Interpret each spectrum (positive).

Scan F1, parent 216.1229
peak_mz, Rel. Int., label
172.0755, 82, 
147.1116, 189, 
139.0743, 1000, C8H11O2+ loss of C2H7NO2
138.0893, 106, 
130.0862, 395, C6H12NO2+ loss of C4H6O2
129.1021, 176, 
112.0805, 68, 
111.0819, 169, 
93.0707, 71, C7H9+
86.0972, 396, C5H12N+
85.0846, 64, 
84.0814, 980, C5H10N+
74.0613, 82, 
70.0660, 88, C4H8N+
Call: Composition C10H18NO4+; not identified further. Retention 23 s.

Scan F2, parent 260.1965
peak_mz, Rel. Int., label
243.1699, 70, C12H23N2O3+ loss of NH3
209.0908, 72, 
200.1280, 81, C10H18NO3+ loss of C2H8N2
147.1121, 65, C6H15N2O2+
130.0862, 154, C6H12NO2+
130.0489, 108, C5H8NO3+
129.1021, 168, C6H13N2O+
127.0503, 60, C5H7N2O2+
110.0704, 79, C5H8N3+
86.0974, 250, C5H12N+
85.0850, 69, 
84.0812, 1000, C5H10N+
84.0442, 72, C4H6NO+
70.0660, 100, C4H8N+
Call: Likely formula C12H25N3O3 ([M+H]+, ion C12H26N3O3+). Retention 28 s.
Candidates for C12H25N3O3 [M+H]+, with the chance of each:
- 6% H-Lys-Leu-OH, CC(C)CC(NC(=O)C(N)CCCCN)C(=O)O
- 4% Lysyl-Isoleucine, CCC(C)C(NC(=O)C(N)CCCCN)C(=O)O
- 90% not listed

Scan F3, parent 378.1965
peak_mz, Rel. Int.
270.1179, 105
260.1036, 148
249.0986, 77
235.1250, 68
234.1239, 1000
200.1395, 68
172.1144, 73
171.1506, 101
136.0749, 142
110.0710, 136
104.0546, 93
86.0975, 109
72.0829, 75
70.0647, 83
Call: No annotation. Retention 158 s.

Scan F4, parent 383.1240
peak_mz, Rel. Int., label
193.0679, 41, 
192.0654, 409, C10H10NO3+
173.1284, 57, 
147.0628, 105, 
146.0597, 1000, C9H8NO+
128.0494, 47, C9H6N+
Call: Composition C20H19N2O6+; not identified further. Retention 168 s.
Candidates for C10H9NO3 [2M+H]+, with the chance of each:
- 30% 5-hydroxyindole-3-acetic acid, O=C(O)Cc1c[nH]c2ccc(O)cc12
- 12% (2-oxo-2,3-dihydro-1H-indol-3-yl)acetic acid, O=C(O)CC1C(O)=Nc2ccccc21
- 58% not listed

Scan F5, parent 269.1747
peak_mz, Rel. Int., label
191.1437, 342, C13H19O+ loss of C2H6O3
179.1059, 690, 
173.1326, 417, C13H17+ loss of C2H8O4
149.1323, 339, C11H17+
147.1165, 552, C11H15+
145.1012, 332, C11H13+
135.0800, 421, C9H11O+
133.1008, 1000, C10H13+
119.0856, 530, C9H11+
109.1009, 371, C8H13+
107.0859, 575, C8H11+
105.0700, 643, C8H9+
95.0860, 415, C7H11+
93.0703, 441, C7H9+
Call: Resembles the [M+H]+ spectrum of Verrucarol (CC1=CC2OC3CC(O)C(C)(C2(CO)CC1)C31CO1, m/z 267.1591); the precursor differs by +H2. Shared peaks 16, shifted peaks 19. Formula C15H24O4, [M+H]+. Likely change: two more hydrogens (a reduced form). The scaffold is a hypothesis. Retention 175 s.

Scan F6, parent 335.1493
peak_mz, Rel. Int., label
299.1273, 70, C18H19O4+ loss of 2 H2O
193.0860, 62, C11H13O3+
189.0907, 47, C12H13O2+
176.0794, 125, 
175.0752, 1000, C11H11O2+
163.0757, 267, C10H11O2+
161.0594, 101, C10H9O2+
160.0513, 96, 
149.0596, 297, C9H9O2+
147.0800, 46, C10H11O+
137.0592, 107, C8H9O2+
129.0685, 54, 
124.0474, 63, 
123.0440, 696, C7H7O2+
Call: Likely formula C18H22O6 ([M+H]+, ion C18H23O6+). Retention 181 s.

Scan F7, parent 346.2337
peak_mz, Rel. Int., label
188.1459, 100, 
187.1433, 1000, C9H19N2O2+
156.0730, 82, 
147.1128, 81, C6H15N2O2+
143.1218, 156, 
142.1228, 238, C8H16NO+
141.1275, 82, C9H17O+
130.0863, 88, C6H12NO2+
129.1012, 84, C6H13N2O+
120.0816, 86, C8H10N+
110.0722, 91, 
101.0713, 191, C4H9N2O+
86.0968, 362, C5H12N+
84.0811, 150, C5H10N+
Call: Likely formula C16H31N3O5 ([M+H]+, ion C16H32N3O5+). Retention 187 s.
Candidates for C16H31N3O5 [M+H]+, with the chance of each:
- 10% Thr-Ile-Leu, CCC(C)C(NC(=O)C(N)C(C)O)C(=O)NC(CC(C)C)C(=O)O
- 8% Thr-Ile-Ile, CCC(C)C(NC(=O)C(NC(=O)C(N)C(C)O)C(C)CC)C(=O)O
- 5% Thr-Leu-Ile, CCC(C)C(NC(=O)C(CC(C)C)NC(=O)C(N)C(C)O)C(=O)O
- 4% Thr-Leu-Leu, CC(C)CC(NC(=O)C(CC(C)C)NC(=O)C(N)C(C)O)C(=O)O
- 73% not listed

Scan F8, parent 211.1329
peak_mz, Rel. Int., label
151.1119, 180, C10H15O+ loss of C2H4O2
135.1175, 1000, C10H15+ loss of C2H4O3
133.1011, 287, C10H13+ loss of C2H6O3
131.0869, 67, 
109.0657, 179, C7H9O+
107.0863, 318, C8H11+
105.0701, 235, C8H9+
97.0662, 86, 
95.0491, 62, C6H7O+
93.0701, 595, C7H9+
91.0545, 322, C7H7+
83.0482, 85, C5H7O+
81.0709, 134, C6H9+
79.0537, 317, C6H7+
Call: Composition C12H19O3+; not identified further. Retention 194 s.

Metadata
Source: Mus musculus
Instrument: maXis
Preparation in this study: Fecal samples extracted with methanol; C18 reversed-phase UHPLC, Bruker maXis Impact, positive polarity LC-MS/MS.
Run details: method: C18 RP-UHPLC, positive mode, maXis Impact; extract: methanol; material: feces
Study: SEED Mouse Fecal
Repository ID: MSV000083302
